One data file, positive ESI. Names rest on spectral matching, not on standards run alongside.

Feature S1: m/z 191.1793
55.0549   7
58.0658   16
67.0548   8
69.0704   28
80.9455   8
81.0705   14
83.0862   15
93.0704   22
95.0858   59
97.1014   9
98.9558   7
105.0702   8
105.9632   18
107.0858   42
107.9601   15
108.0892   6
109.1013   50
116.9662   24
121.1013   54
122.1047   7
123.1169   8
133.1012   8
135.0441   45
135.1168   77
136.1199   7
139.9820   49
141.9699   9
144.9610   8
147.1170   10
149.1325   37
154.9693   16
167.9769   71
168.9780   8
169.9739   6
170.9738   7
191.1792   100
Ion formula C14H23+; adduct and structure open. RT = 437 s.
Peaks: m/z 55.0549 C4H7+ | m/z 67.0548 C5H7+ | m/z 69.0704 C5H9+ | m/z 81.0705 C6H9+ | m/z 83.0862 C6H11+ | m/z 93.0704 C7H9+ (loss of C7H14) | m/z 95.0858 C7H11+ (loss of C7H12) | m/z 97.1014 C7H13+ (loss of C7H10) | m/z 105.0702 C8H9+ (loss of C6H14) | m/z 107.0858 C8H11+ (loss of C6H12) | m/z 109.1013 C8H13+ (loss of C6H10) | m/z 123.1169 C9H15+ (loss of C5H8) | m/z 135.1168 C10H15+ (loss of C4H8) | m/z 147.1170 C11H15+ (loss of C3H8) | m/z 149.1325 C11H17+ (loss of C3H6) | m/z 191.1792 precursor

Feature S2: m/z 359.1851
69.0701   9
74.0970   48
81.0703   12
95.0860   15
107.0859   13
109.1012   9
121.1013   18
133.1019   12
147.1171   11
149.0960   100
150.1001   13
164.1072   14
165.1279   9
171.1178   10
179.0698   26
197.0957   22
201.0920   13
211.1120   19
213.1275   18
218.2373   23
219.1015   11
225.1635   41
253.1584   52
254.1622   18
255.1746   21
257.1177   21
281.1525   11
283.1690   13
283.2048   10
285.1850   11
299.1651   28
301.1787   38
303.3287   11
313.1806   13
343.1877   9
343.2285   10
Likely formula C21H26O5 ([M+H]+, ion C21H27O5+). RT = 442 s.
Peaks: m/z 69.0701 C5H9+ | m/z 81.0703 C6H9+ | m/z 95.0860 C7H11+ | m/z 107.0859 C8H11+ | m/z 109.1012 C8H13+ | m/z 147.1171 C11H15+ | m/z 149.0960 C10H13O+ | m/z 165.1279 C11H17O+ | m/z 171.1178 C13H15+ | m/z 179.0698 C10H11O3+ | m/z 197.0957 C14H13O+ | m/z 201.0920 C13H13O2+ | m/z 211.1120 C15H15O+ | m/z 213.1275 C15H17O+ | m/z 219.1015 C13H15O3+ | m/z 225.1635 C17H21+ | m/z 253.1584 C18H21O+ | m/z 255.1746 C18H23O+ | m/z 257.1177 C16H17O3+ | m/z 283.1690 C19H23O2+ (loss of C2H4O3) | m/z 285.1850 C19H25O2+ (loss of C2H2O3) | m/z 299.1651 C19H23O3+ (loss of C2H4O2) | m/z 313.1806 C20H25O3+ (loss of CH2O2)

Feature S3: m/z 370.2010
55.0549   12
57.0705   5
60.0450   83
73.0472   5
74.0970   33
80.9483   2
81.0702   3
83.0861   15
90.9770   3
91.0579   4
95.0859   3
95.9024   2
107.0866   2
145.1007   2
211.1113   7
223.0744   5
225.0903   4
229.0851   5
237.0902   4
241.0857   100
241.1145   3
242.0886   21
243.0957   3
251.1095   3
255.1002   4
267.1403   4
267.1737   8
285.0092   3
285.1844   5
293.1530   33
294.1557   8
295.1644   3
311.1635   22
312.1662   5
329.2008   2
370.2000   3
Ion formula C22H28NO4+; adduct and structure open. RT = 433 s.
Peaks: m/z 55.0549 C4H7+ | m/z 57.0705 C4H9+ | m/z 60.0450 C2H6NO+ | m/z 74.0970 C4H12N+ | m/z 83.0861 C6H11+ | m/z 211.1113 C15H15O+ | m/z 225.0903 C15H13O2+ | m/z 241.0857 C15H13O3+ | m/z 267.1737 C19H23O+ | m/z 285.1844 C19H25O2+ (loss of C3H3NO2) | m/z 293.1530 C20H21O2+ (loss of C2H7NO2) | m/z 311.1635 C20H23O3+ (loss of C2H5NO) | m/z 370.2000 precursor

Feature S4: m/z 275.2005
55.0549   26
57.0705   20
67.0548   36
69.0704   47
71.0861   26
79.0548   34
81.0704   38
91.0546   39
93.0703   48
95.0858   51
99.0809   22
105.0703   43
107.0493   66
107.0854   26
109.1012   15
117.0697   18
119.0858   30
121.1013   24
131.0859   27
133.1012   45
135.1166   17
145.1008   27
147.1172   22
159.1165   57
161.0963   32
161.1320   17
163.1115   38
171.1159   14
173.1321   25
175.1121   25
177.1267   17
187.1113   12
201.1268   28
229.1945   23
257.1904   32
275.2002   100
Ion formula C18H27O2+; adduct and structure open. RT = 440 s.
Peaks: m/z 55.0549 C4H7+ | m/z 57.0705 C4H9+ | m/z 67.0548 C5H7+ | m/z 69.0704 C5H9+ | m/z 71.0861 C5H11+ | m/z 79.0548 C6H7+ | m/z 81.0704 C6H9+ | m/z 91.0546 C7H7+ | m/z 93.0703 C7H9+ | m/z 95.0858 C7H11+ | m/z 99.0809 C6H11O+ | m/z 105.0703 C8H9+ | m/z 107.0493 C7H7O+ | m/z 107.0854 C8H11+ | m/z 109.1012 C8H13+ | m/z 117.0697 C9H9+ | m/z 119.0858 C9H11+ | m/z 131.0859 C10H11+ | m/z 135.1166 C10H15+ | m/z 145.1008 C11H13+ | m/z 147.1172 C11H15+ | m/z 159.1165 C12H15+ | m/z 161.0963 C11H13O+ | m/z 161.1320 C12H17+ | m/z 163.1115 C11H15O+ | m/z 173.1321 C13H17+ | m/z 175.1121 C12H15O+ | m/z 177.1267 C12H17O+ (loss of C6H10O) | m/z 187.1113 C13H15O+ (loss of C5H12O) | m/z 201.1268 C14H17O+ (loss of C4H10O) | m/z 229.1945 C17H25+ (loss of CH2O2) | m/z 257.1904 C18H25O+ (loss of H2O) | m/z 275.2002 precursor

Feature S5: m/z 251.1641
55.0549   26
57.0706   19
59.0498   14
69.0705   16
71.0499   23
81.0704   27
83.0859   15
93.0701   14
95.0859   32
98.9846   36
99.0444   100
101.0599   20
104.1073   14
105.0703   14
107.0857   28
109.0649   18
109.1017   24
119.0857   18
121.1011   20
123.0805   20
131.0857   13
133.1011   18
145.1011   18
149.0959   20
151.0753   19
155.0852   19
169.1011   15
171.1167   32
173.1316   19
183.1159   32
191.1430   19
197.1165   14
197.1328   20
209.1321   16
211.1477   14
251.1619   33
Likely formula C15H22O3 ([M+H]+, ion C15H23O3+). RT = 431 s.
Peaks: m/z 55.0549 C4H7+ | m/z 57.0706 C4H9+ | m/z 59.0498 C3H7O+ | m/z 69.0705 C5H9+ | m/z 71.0499 C4H7O+ | m/z 81.0704 C6H9+ | m/z 83.0859 C6H11+ | m/z 93.0701 C7H9+ | m/z 95.0859 C7H11+ | m/z 99.0444 C5H7O2+ | m/z 101.0599 C5H9O2+ | m/z 105.0703 C8H9+ | m/z 107.0857 C8H11+ | m/z 109.0649 C7H9O+ | m/z 109.1017 C8H13+ | m/z 119.0857 C9H11+ | m/z 123.0805 C8H11O+ | m/z 131.0857 C10H11+ | m/z 145.1011 C11H13+ | m/z 149.0959 C10H13O+ | m/z 151.0753 C9H11O2+ | m/z 155.0852 C12H11+ (loss of C3H12O3) | m/z 169.1011 C13H13+ (loss of C2H10O3) | m/z 171.1167 C13H15+ (loss of C2H8O3) | m/z 191.1430 C13H19O+ (loss of C2H4O2) | m/z 197.1165 C11H17O3+ (loss of C4H6) | m/z 197.1328 C15H17+ (loss of 3 H2O) | m/z 251.1619 precursor

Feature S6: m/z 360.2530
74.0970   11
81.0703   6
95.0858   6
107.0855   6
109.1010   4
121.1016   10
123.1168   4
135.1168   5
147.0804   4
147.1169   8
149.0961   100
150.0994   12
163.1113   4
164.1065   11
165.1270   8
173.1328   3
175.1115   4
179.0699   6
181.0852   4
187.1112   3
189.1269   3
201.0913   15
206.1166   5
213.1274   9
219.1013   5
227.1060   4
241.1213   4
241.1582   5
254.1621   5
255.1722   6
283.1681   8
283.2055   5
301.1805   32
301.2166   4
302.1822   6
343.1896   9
Ion formula C22H34NO3+; adduct and structure open. RT = 441 s.
Peaks: m/z 81.0703 C6H9+ | m/z 95.0858 C7H11+ | m/z 107.0855 C8H11+ | m/z 135.1168 C10H15+ | m/z 147.1169 C11H15+ | m/z 149.0961 C10H13O+ | m/z 163.1113 C11H15O+ | m/z 164.1065 C10H14NO+ | m/z 165.1270 C11H17O+ | m/z 179.0699 C10H11O3+ | m/z 181.0852 C10H13O3+ | m/z 201.0913 C13H13O2+ | m/z 213.1274 C15H17O+ | m/z 219.1013 C13H15O3+ | m/z 241.1582 C17H21O+ | m/z 283.2055 C20H27O+ (loss of C2H7NO2) | m/z 301.1805 C19H25O3+ (loss of C3H9N)
Candidates for C22H30O3 [M+NH4]+, with the chance of each: CC(=O)Oc1cc2c(cc1C(C)C)CCC1C(C)(C=O)CCCC21C (in silico), p=0.04 | CC(=O)Oc1cc2c(cc1C(C)C)CCC1C(C)(C)C(=O)CCC21C, p=0.03 | CC(=O)Oc1ccc2c(c1C(C)C)CCC1C(C)(C)C(=O)CCC21C, p=0.03 | none of these, p=0.90

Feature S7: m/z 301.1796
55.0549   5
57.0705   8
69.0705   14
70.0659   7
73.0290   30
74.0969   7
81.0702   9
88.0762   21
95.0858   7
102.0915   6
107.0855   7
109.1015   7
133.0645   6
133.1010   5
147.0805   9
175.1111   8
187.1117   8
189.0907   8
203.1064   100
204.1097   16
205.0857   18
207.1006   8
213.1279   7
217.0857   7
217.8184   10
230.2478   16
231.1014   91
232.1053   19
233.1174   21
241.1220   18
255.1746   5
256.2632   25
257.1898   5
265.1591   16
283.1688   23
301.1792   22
Ion formula C19H25O3+; adduct and structure open. RT = 435 s.
Peaks: m/z 55.0549 C4H7+ | m/z 57.0705 C4H9+ | m/z 69.0705 C5H9+ | m/z 73.0290 C3H5O2+ | m/z 81.0702 C6H9+ | m/z 95.0858 C7H11+ | m/z 107.0855 C8H11+ | m/z 109.1015 C8H13+ | m/z 133.0645 C9H9O+ | m/z 147.0805 C10H11O+ | m/z 175.1111 C12H15O+ | m/z 187.1117 C13H15O+ | m/z 189.0907 C12H13O2+ | m/z 203.1064 C13H15O2+ (loss of C6H10O) | m/z 205.0857 C12H13O3+ (loss of C7H12) | m/z 213.1279 C15H17O+ (loss of C4H8O2) | m/z 217.0857 C13H13O3+ (loss of C6H12) | m/z 231.1014 C14H15O3+ (loss of C5H10) | m/z 233.1174 C14H17O3+ (loss of C5H8) | m/z 241.1220 C16H17O2+ (loss of C3H8O) | m/z 255.1746 C18H23O+ (loss of CH2O2) | m/z 257.1898 C18H25O+ (loss of CO2) | m/z 265.1591 C19H21O+ (loss of 2 H2O) | m/z 283.1688 C19H23O2+ (loss of H2O) | m/z 301.1792 precursor

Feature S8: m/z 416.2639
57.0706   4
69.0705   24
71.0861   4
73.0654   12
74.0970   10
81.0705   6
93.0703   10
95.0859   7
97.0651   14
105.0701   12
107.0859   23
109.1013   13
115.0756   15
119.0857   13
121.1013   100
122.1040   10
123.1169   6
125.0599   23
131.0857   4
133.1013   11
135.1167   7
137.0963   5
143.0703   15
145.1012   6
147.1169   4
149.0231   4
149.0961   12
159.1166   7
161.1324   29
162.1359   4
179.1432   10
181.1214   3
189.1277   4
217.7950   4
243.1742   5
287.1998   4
Likely formula C21H34O7 ([M+NH4]+, ion C21H38NO7+). RT = 434 s.
Peaks: m/z 69.0705 C5H9+ | m/z 73.0654 C4H9O+ | m/z 81.0705 C6H9+ | m/z 93.0703 C7H9+ | m/z 95.0859 C7H11+ | m/z 97.0651 C6H9O+ | m/z 105.0701 C8H9+ | m/z 107.0859 C8H11+ | m/z 109.1013 C8H13+ | m/z 115.0756 C6H11O2+ | m/z 119.0857 C9H11+ | m/z 123.1169 C9H15+ | m/z 125.0599 C7H9O2+ | m/z 131.0857 C10H11+ | m/z 135.1167 C10H15+ | m/z 137.0963 C9H13O+ | m/z 143.0703 C7H11O3+ | m/z 145.1012 C11H13+ | m/z 147.1169 C11H15+ | m/z 149.0961 C10H13O+ | m/z 159.1166 C12H15+ | m/z 161.1324 C12H17+ | m/z 179.1432 C12H19O+ | m/z 189.1277 C13H17O+

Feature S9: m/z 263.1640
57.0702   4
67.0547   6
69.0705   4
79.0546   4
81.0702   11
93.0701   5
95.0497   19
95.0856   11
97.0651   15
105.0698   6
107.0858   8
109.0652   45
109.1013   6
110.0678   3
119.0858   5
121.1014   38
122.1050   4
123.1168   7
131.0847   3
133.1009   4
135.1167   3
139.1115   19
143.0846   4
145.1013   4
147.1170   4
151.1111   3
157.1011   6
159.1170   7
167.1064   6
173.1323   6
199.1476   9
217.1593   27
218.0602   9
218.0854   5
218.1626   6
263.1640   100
Likely formula C16H22O3 ([M+H]+, ion C16H23O3+). RT = 430 s.
Peaks: m/z 57.0702 C4H9+ | m/z 67.0547 C5H7+ | m/z 69.0705 C5H9+ | m/z 79.0546 C6H7+ | m/z 81.0702 C6H9+ | m/z 93.0701 C7H9+ | m/z 95.0497 C6H7O+ | m/z 95.0856 C7H11+ | m/z 97.0651 C6H9O+ | m/z 105.0698 C8H9+ | m/z 107.0858 C8H11+ | m/z 109.0652 C7H9O+ | m/z 109.1013 C8H13+ | m/z 119.0858 C9H11+ | m/z 123.1168 C9H15+ | m/z 131.0847 C10H11+ | m/z 135.1167 C10H15+ | m/z 139.1115 C9H15O+ | m/z 145.1013 C11H13+ | m/z 147.1170 C11H15+ | m/z 151.1111 C10H15O+ | m/z 157.1011 C12H13+ | m/z 159.1170 C12H15+ | m/z 167.1064 C10H15O2+ (loss of C6H8O) | m/z 173.1323 C13H17+ (loss of C3H6O3) | m/z 199.1476 C15H19+ (loss of CH2O2 + H2O) | m/z 217.1593 C15H21O+ (loss of CH2O2) | m/z 263.1640 precursor

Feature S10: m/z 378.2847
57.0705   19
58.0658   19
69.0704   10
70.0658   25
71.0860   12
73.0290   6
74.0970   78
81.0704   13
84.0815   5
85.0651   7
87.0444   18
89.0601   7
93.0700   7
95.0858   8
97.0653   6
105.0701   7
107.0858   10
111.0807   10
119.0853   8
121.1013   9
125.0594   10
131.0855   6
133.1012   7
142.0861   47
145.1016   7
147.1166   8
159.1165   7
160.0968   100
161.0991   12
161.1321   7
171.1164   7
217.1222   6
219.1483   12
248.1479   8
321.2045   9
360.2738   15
Tentative composition C19H40NO6+. RT = 431 s.
Peaks: m/z 57.0705 C4H9+ | m/z 69.0704 C5H9+ | m/z 71.0860 C5H11+ | m/z 73.0290 C3H5O2+ | m/z 81.0704 C6H9+ | m/z 85.0651 C5H9O+ | m/z 87.0444 C4H7O2+ | m/z 89.0601 C4H9O2+ | m/z 93.0700 C7H9+ | m/z 95.0858 C7H11+ | m/z 97.0653 C6H9O+ | m/z 105.0701 C8H9+ | m/z 107.0858 C8H11+ | m/z 111.0807 C7H11O+ | m/z 119.0853 C9H11+ | m/z 125.0594 C7H9O2+ | m/z 131.0855 C10H11+ | m/z 145.1016 C11H13+ | m/z 147.1166 C11H15+ | m/z 159.1165 C12H15+ | m/z 160.0968 C7H14NO3+ | m/z 161.1321 C12H17+ | m/z 171.1164 C13H15+ | m/z 360.2738 C19H38NO5+ (loss of H2O)

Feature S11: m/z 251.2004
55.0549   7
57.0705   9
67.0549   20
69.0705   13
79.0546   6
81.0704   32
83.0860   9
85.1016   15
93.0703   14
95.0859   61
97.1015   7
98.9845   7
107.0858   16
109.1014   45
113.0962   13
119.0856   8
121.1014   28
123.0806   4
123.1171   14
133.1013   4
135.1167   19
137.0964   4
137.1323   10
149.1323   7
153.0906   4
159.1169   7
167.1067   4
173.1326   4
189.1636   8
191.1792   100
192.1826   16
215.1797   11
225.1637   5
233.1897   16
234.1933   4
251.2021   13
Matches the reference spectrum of Sclareolide. Formula C16H26O2, ion [M+H]+, structure CC1(C)CCCC2(C)C1CCC1(C)OC(=O)CC12. RT = 436 s.
Peaks: m/z 55.0549 C4H7+ | m/z 57.0705 C4H9+ | m/z 67.0549 C5H7+ | m/z 69.0705 C5H9+ | m/z 79.0546 C6H7+ | m/z 81.0704 C6H9+ | m/z 83.0860 C6H11+ | m/z 93.0703 C7H9+ | m/z 95.0859 C7H11+ | m/z 97.1015 C7H13+ | m/z 107.0858 C8H11+ | m/z 109.1014 C8H13+ | m/z 119.0856 C9H11+ | m/z 123.0806 C8H11O+ | m/z 123.1171 C9H15+ | m/z 135.1167 C10H15+ | m/z 137.0964 C9H13O+ | m/z 137.1323 C10H17+ | m/z 149.1323 C11H17+ | m/z 153.0906 C9H13O2+ (loss of C7H14) | m/z 167.1067 C10H15O2+ (loss of C6H12) | m/z 173.1326 C13H17+ (loss of C3H10O2) | m/z 189.1636 C14H21+ (loss of C2H6O2) | m/z 191.1792 C14H23+ (loss of C2H4O2) | m/z 215.1797 C16H23+ (loss of 2 H2O) | m/z 233.1897 C16H25O+ (loss of H2O) | m/z 251.2021 precursor

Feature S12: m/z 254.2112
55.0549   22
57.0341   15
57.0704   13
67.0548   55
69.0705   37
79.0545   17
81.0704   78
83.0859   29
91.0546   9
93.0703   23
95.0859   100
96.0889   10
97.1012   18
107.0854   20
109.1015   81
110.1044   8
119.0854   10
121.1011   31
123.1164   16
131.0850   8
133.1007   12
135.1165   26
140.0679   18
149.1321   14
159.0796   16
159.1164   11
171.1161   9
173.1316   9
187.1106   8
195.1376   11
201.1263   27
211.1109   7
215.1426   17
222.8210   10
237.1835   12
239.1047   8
Ion formula C15H28NO2+; adduct and structure open. RT = 437 s.
Peaks: m/z 55.0549 C4H7+ | m/z 57.0341 C3H5O+ | m/z 57.0704 C4H9+ | m/z 67.0548 C5H7+ | m/z 69.0705 C5H9+ | m/z 79.0545 C6H7+ | m/z 81.0704 C6H9+ | m/z 83.0859 C6H11+ | m/z 91.0546 C7H7+ | m/z 93.0703 C7H9+ | m/z 95.0859 C7H11+ | m/z 97.1012 C7H13+ | m/z 107.0854 C8H11+ | m/z 109.1015 C8H13+ | m/z 119.0854 C9H11+ | m/z 123.1164 C9H15+ | m/z 131.0850 C10H11+ | m/z 135.1165 C10H15+ | m/z 149.1321 C11H17+ | m/z 159.1164 C12H15+ (loss of C3H13NO2) | m/z 195.1376 C12H19O2+ (loss of C3H9N)

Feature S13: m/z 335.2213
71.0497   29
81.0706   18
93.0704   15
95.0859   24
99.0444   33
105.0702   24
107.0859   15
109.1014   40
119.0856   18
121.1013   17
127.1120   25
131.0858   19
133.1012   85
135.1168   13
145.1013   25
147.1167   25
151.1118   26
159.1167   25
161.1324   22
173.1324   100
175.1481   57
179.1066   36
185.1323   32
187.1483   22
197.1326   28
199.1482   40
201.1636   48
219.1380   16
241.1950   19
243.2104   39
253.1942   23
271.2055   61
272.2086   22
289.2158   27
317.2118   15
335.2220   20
Likely formula C20H30O4 ([M+H]+, ion C20H31O4+). RT = 443 s.
Peaks: m/z 71.0497 C4H7O+ | m/z 81.0706 C6H9+ | m/z 93.0704 C7H9+ | m/z 95.0859 C7H11+ | m/z 99.0444 C5H7O2+ | m/z 105.0702 C8H9+ | m/z 107.0859 C8H11+ | m/z 109.1014 C8H13+ | m/z 119.0856 C9H11+ | m/z 127.1120 C8H15O+ | m/z 131.0858 C10H11+ | m/z 135.1168 C10H15+ | m/z 145.1013 C11H13+ | m/z 147.1167 C11H15+ | m/z 151.1118 C10H15O+ | m/z 159.1167 C12H15+ | m/z 161.1324 C12H17+ | m/z 173.1324 C13H17+ | m/z 175.1481 C13H19+ | m/z 179.1066 C11H15O2+ | m/z 185.1323 C14H17+ | m/z 187.1483 C14H19+ | m/z 199.1482 C15H19+ | m/z 201.1636 C15H21+ | m/z 219.1380 C14H19O2+ | m/z 241.1950 C18H25+ (loss of C2H6O4) | m/z 243.2104 C18H27+ (loss of C2H4O4) | m/z 271.2055 C19H27O+ (loss of CH2O2 + H2O) | m/z 289.2158 C19H29O2+ (loss of CH2O2) | m/z 317.2118 C20H29O3+ (loss of H2O) | m/z 335.2220 precursor

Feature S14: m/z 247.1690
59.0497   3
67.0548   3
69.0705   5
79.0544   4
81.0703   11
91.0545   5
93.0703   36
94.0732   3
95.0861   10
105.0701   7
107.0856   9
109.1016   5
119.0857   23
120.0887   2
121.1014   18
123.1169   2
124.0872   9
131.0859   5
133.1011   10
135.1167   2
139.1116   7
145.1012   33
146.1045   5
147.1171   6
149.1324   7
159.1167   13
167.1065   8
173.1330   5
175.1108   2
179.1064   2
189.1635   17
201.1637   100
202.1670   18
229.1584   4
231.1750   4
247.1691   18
Ion formula C16H23O2+; adduct and structure open. RT = 429 s.
Peaks: m/z 69.0705 C5H9+ | m/z 81.0703 C6H9+ | m/z 91.0545 C7H7+ | m/z 93.0703 C7H9+ | m/z 95.0861 C7H11+ | m/z 105.0701 C8H9+ | m/z 107.0856 C8H11+ | m/z 109.1016 C8H13+ | m/z 119.0857 C9H11+ | m/z 131.0859 C10H11+ | m/z 139.1116 C9H15O+ | m/z 145.1012 C11H13+ | m/z 147.1171 C11H15+ | m/z 149.1324 C11H17+ (loss of C5H6O2) | m/z 159.1167 C12H15+ (loss of C4H8O2) | m/z 167.1065 C10H15O2+ (loss of C6H8) | m/z 173.1330 C13H17+ (loss of C3H6O2) | m/z 189.1635 C14H21+ (loss of C2H2O2) | m/z 201.1637 C15H21+ (loss of CH2O2) | m/z 247.1691 precursor

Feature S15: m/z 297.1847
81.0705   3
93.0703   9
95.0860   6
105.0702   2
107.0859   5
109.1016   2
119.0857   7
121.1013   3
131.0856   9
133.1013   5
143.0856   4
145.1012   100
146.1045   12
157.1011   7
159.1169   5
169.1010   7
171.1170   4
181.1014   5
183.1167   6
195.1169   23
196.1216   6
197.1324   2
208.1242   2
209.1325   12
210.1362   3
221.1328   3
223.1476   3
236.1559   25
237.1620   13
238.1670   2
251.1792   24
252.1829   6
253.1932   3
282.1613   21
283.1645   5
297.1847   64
Ion formula C20H25O2+; adduct and structure open. Likely class: Prenol lipids. RT = 435 s.
Peaks: m/z 93.0703 C7H9+ | m/z 95.0860 C7H11+ | m/z 107.0859 C8H11+ | m/z 119.0857 C9H11+ | m/z 131.0856 C10H11+ | m/z 145.1012 C11H13+ | m/z 157.1011 C12H13+ | m/z 159.1169 C12H15+ | m/z 169.1010 C13H13+ | m/z 181.1014 C14H13+ | m/z 183.1167 C14H15+ | m/z 195.1169 C15H15+ | m/z 209.1325 C16H17+ (loss of C4H8O2) | m/z 236.1559 C18H20+• | m/z 251.1792 C19H23+ (loss of CH2O2) | m/z 282.1613 C19H22O2+• | m/z 297.1847 precursor

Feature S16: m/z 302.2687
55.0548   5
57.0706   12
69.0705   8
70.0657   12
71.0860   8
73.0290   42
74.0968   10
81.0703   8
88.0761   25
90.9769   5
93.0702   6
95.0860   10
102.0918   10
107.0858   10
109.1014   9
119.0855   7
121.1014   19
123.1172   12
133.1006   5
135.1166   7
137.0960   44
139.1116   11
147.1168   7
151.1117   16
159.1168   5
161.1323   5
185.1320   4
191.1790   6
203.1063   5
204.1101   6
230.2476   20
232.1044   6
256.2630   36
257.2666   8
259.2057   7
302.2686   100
Tentative composition C17H36NO3+. RT = 437 s.
Peaks: m/z 55.0548 C4H7+ | m/z 57.0706 C4H9+ | m/z 69.0705 C5H9+ | m/z 70.0657 C4H8N+ | m/z 71.0860 C5H11+ | m/z 73.0290 C3H5O2+ | m/z 74.0968 C4H12N+ | m/z 81.0703 C6H9+ | m/z 88.0761 C4H10NO+ | m/z 93.0702 C7H9+ | m/z 95.0860 C7H11+ | m/z 102.0918 C5H12NO+ | m/z 107.0858 C8H11+ | m/z 109.1014 C8H13+ | m/z 119.0855 C9H11+ | m/z 123.1172 C9H15+ | m/z 135.1166 C10H15+ | m/z 137.0960 C9H13O+ | m/z 139.1116 C9H15O+ | m/z 147.1168 C11H15+ | m/z 151.1117 C10H15O+ | m/z 159.1168 C12H15+ | m/z 161.1323 C12H17+ | m/z 191.1790 C14H23+ | m/z 230.2476 C14H32NO+ (loss of C3H4O2) | m/z 256.2630 C16H34NO+ (loss of CH2O2) | m/z 302.2686 precursor

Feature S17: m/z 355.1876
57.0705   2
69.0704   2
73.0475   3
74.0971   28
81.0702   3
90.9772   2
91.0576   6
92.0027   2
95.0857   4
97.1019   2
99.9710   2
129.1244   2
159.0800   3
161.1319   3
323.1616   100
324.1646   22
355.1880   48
Likely formula C20H28O4 ([M+Na]+, ion C20H28NaO4+). RT = 437 s.
Peaks: m/z 323.1616 C19H24NaO3+ (loss of CH4O) | m/z 355.1880 precursor
Candidates for C20H28O4 [M+Na]+, with the chance of each: COC12CCC3(C)C(CCC4C5(C)CCCC43OC5=O)(C1)C(=O)C2, p=0.10 | CC(C)(O)c1ccc2c(c1)C(O)CC1C(C)(C(=O)O)CCCC21C, p=0.04 | none of these, p=0.86

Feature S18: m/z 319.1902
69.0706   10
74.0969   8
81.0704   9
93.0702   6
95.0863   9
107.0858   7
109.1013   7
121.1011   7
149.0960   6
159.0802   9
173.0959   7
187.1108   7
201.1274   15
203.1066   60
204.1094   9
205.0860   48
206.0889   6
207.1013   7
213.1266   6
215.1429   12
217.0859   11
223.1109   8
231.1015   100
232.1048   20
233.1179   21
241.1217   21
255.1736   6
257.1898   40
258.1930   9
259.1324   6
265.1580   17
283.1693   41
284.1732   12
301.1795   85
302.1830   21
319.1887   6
Likely formula C19H26O4 ([M+H]+, ion C19H27O4+). RT = 434 s.
Peaks: m/z 69.0706 C5H9+ | m/z 81.0704 C6H9+ | m/z 93.0702 C7H9+ | m/z 95.0863 C7H11+ | m/z 107.0858 C8H11+ | m/z 109.1013 C8H13+ | m/z 149.0960 C10H13O+ | m/z 159.0802 C11H11O+ | m/z 173.0959 C12H13O+ | m/z 201.1274 C14H17O+ | m/z 203.1066 C13H15O2+ | m/z 205.0860 C12H13O3+ | m/z 207.1013 C12H15O3+ | m/z 215.1429 C15H19O+ | m/z 217.0859 C13H13O3+ | m/z 231.1015 C14H15O3+ (loss of C5H12O) | m/z 233.1179 C14H17O3+ (loss of C5H10O) | m/z 241.1217 C16H17O2+ (loss of C3H10O2) | m/z 257.1898 C18H25O+ (loss of CH2O3) | m/z 259.1324 C16H19O3+ (loss of C3H8O) | m/z 283.1693 C19H23O2+ (loss of 2 H2O) | m/z 301.1795 C19H25O3+ (loss of H2O) | m/z 319.1887 precursor

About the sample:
Source given for the study: environmental samples
Acquired on: Q Exactive HF
Preparation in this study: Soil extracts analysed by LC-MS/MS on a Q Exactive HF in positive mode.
Setting: forest
Material: forest soil
Method: positive mode LC-MS/MS, Q Exactive HF
Data set: Tuebingen Forest Soil Meta-Metabolome
